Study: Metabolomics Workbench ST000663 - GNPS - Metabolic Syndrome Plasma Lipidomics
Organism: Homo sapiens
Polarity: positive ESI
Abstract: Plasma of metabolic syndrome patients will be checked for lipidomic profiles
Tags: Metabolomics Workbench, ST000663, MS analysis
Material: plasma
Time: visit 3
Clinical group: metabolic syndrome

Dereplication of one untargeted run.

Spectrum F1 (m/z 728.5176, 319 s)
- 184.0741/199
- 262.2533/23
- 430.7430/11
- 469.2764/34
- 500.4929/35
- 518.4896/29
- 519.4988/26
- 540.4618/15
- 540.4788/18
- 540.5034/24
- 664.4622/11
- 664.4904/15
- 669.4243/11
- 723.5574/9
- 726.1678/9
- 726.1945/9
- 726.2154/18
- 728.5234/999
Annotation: [M+H]+ of PC 32:3, C40H74NO8P (rule-based lipid annotation).

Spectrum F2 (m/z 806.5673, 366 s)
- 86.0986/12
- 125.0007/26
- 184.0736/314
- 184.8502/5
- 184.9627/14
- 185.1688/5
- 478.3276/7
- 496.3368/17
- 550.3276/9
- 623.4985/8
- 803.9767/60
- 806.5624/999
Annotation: PC 38:6, C46H80NO8P, [M+H]+; phosphatidylcholine by its class-specific fragments.
